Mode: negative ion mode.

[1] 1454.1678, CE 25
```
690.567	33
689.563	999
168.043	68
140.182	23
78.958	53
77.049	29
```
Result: No annotation. tR 9.7 min.

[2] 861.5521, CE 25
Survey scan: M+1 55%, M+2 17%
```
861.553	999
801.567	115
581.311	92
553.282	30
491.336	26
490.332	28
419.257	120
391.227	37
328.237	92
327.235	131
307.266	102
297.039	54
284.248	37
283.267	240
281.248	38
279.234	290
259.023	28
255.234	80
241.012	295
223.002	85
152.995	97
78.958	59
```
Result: Level 3: PI 36:2 | C45H83O13P | [M-H]-. tR 9.7 min.
Fragment ions: 223.002 C6H8O7P- | 241.012 C6H10O8P- | 255.234 C16H31O2- | 259.023 C6H12O9P- | 279.234 C18H31O2- | 297.039 C9H14O9P- | 307.266 C20H35O2- | 327.235 C22H31O2- | 391.227 C19H36O6P- | 419.257 C21H40O6P- | 581.311 C27H50O11P- | 861.553 C45H82O13P- (precursor)

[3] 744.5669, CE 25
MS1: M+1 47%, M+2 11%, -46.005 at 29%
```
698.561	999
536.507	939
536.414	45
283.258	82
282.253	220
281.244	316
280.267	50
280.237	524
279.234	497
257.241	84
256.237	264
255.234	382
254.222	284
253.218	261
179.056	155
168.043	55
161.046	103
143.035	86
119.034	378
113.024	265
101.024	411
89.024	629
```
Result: The ion is C41H78NO10-. tR 9.7 min.
Fragment ions: 119.034 C4H7O4- | 143.035 C6H7O4- | 161.046 C6H9O5- | 179.056 C6H11O6- | 253.218 C16H29O2- | 255.234 C16H31O2- | 279.234 C18H31O2- | 536.507 C34H66NO3- | 698.561 C40H76NO8- (loss of CH2O2)

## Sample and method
Organism: Homo sapiens
Mass spectrometer: ABI Sciex 6600 TripleTOF
Study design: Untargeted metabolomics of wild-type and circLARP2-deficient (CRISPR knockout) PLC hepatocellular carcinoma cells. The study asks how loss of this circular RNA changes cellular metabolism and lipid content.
Run details: strain: PLC/PRF/5 (PLC) hepatocellular carcinoma cell line; material: Cultured cells; genotype: circLARP2 knockout; chromatography: HILIC; ACQUITY UPLC BEH Amide (100 x 2.1mm,1.7um)
Study: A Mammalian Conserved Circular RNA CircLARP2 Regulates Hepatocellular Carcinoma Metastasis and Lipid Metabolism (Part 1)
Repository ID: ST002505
